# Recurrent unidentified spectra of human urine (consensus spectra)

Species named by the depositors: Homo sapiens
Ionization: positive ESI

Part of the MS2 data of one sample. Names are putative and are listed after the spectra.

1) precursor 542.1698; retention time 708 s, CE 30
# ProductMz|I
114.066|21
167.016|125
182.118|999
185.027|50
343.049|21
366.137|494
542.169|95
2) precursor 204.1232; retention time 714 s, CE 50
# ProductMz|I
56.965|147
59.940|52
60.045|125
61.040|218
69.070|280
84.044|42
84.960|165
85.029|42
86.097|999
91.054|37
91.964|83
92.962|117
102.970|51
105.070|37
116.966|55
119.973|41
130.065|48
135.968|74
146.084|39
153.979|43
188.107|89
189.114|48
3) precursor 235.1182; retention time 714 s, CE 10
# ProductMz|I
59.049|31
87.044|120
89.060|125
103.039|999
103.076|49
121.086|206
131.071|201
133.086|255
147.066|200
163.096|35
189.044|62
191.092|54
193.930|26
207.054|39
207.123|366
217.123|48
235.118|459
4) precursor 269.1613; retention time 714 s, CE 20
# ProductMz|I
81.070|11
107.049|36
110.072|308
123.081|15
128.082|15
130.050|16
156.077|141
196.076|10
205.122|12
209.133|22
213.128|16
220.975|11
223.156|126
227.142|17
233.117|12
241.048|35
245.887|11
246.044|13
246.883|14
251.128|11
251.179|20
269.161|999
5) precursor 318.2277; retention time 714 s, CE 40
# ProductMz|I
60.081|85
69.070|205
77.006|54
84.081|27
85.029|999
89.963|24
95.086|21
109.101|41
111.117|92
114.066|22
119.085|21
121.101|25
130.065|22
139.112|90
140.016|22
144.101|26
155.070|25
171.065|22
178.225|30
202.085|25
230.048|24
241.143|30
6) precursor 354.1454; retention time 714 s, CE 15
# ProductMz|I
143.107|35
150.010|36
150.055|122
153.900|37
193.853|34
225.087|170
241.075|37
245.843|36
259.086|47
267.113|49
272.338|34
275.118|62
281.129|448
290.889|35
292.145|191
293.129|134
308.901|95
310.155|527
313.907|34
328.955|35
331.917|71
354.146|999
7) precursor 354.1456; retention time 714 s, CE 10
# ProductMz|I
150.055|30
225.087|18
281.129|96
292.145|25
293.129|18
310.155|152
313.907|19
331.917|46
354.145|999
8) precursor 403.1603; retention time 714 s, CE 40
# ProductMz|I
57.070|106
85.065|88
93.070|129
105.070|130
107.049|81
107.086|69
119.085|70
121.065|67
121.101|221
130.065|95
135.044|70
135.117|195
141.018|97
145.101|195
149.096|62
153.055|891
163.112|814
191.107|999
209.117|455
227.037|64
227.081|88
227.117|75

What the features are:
1 (542.1698): Level 4: C24H32NO11S+.
Annotated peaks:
167.016 = C8H7O2S+
182.118 = C10H16NO2+
185.027 = C8H9O3S+
366.137 = C18H24NO5S+ loss of C6H8O6
542.169 = C24H32NO11S+ (precursor)
2 (204.1232): Composition C9H18NO4+; not identified further. Likely class: Carboxylic acids and derivatives.
Annotated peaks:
60.045 = C2H6NO+ loss of C7H12O3
69.070 = C5H9+ loss of C4H9NO4
84.044 = C4H6NO+ loss of C5H12O3
85.029 = C4H5O2+ loss of C5H13NO2
86.097 = C5H12N+ loss of C4H6O4
3 (235.1182): Composition C10H19O6+; not identified further.
Structure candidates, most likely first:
O=C1COCCOCCOCCOCCO1 as [M+H]+ (in silico), p=0.12
O=C(CO)OCCOCCOCCOCCO as [M+H-H2O]+, p=0.05
something else, p=0.83
Annotated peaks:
87.044 = C4H7O2+ loss of C6H12O4
89.060 = C4H9O2+ loss of C6H10O4
103.039 = C4H7O3+ loss of C6H12O3
103.076 = C5H11O2+ loss of C5H8O4
121.086 = C5H13O3+ loss of C5H6O3
131.071 = C6H11O3+ loss of C4H8O3
133.086 = C6H13O3+ loss of C4H6O3
147.066 = C6H11O4+ loss of C4H8O2
191.092 = C8H15O5+ loss of C2H4O
207.123 = C9H19O5+ loss of CO
235.118 = C10H19O6+ (precursor)
4 (269.1613): Likely formula C12H20N4O3 ([M+H]+, ion C12H21N4O3+). Likely class: Carboxylic acids and derivatives.
Annotated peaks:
107.049 = C7H7O+ loss of C5H14N4O2
110.072 = C5H8N3+ loss of C7H13NO3
123.081 = C8H11O+ loss of C4H10N4O2
128.082 = C5H10N3O+ loss of C7H11NO2
130.050 = C5H8NO3+ loss of C7H13N3
156.077 = C6H10N3O2+ loss of C6H11NO
223.156 = C11H19N4O+ loss of CH2O2
269.161 = C12H21N4O3+ (precursor)
5 (318.2277): [M+H]+ of CAR 9:0;O, C16H31NO5 (rule-based lipid annotation).
Annotated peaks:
60.081 = C3H10N+
69.070 = C5H9+
85.029 = C4H5O2+
109.101 = C8H13+
111.117 = C8H15+
139.112 = C9H15O+ loss of C7H17NO4
6 (354.1454): Likely formula C19H19N3O4 ([M+H]+, ion C19H20N3O4+).
Structure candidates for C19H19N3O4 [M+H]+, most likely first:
Cc1ncc(CO)c(C2NC(C(=O)O)Cc3c2[nH]c2ccccc32)c1O, p=0.17
O=C(O)C1=CC(=CC=NC(Cc2c[nH]c3ccccc23)C(=O)O)CCN1, p=0.04
something else, p=0.79
Annotated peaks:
150.055 = C8H8NO2+
225.087 = C10H13N2O4+ loss of C9H7N
267.113 = C16H15N2O2+ loss of C3H5NO2
275.118 = C18H15N2O+ loss of CH5NO3
281.129 = C17H17N2O2+ loss of C2H3NO2
292.145 = C18H18N3O+ loss of CH2O3
293.129 = C18H17N2O2+ loss of CH3NO2
310.155 = C18H20N3O2+ loss of CO2
354.146 = C19H20N3O4+ (precursor)
7 (354.1456): Likely formula C19H19N3O4 ([M+H]+, ion C19H20N3O4+).
Structure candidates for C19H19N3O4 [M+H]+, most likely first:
Cc1ncc(CO)c(C2NC(C(=O)O)Cc3c2[nH]c2ccccc32)c1O, p=0.17
O=C(O)C1=CC(=CC=NC(Cc2c[nH]c3ccccc23)C(=O)O)CCN1, p=0.04
something else, p=0.79
Annotated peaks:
150.055 = C8H8NO2+
225.087 = C10H13N2O4+ loss of C9H7N
281.129 = C17H17N2O2+ loss of C2H3NO2
292.145 = C18H18N3O+ loss of CH2O3
293.129 = C18H17N2O2+ loss of CH3NO2
310.155 = C18H20N3O2+ loss of CO2
354.145 = C19H20N3O4+ (precursor)
8 (403.1603): Likely formula C18H26O10 ([M+H]+, ion C18H27O10+).
Annotated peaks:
57.070 = C4H9+
85.065 = C5H9O+
93.070 = C7H9+
105.070 = C8H9+
107.049 = C7H7O+
107.086 = C8H11+
119.085 = C9H11+
121.065 = C8H9O+
121.101 = C9H13+
135.044 = C8H7O2+
135.117 = C10H15+
141.018 = C6H5O4+
145.101 = C11H13+
149.096 = C10H13O+
153.055 = C8H9O3+
163.112 = C11H15O+
191.107 = C12H15O2+
209.117 = C12H17O3+ loss of C6H10O7
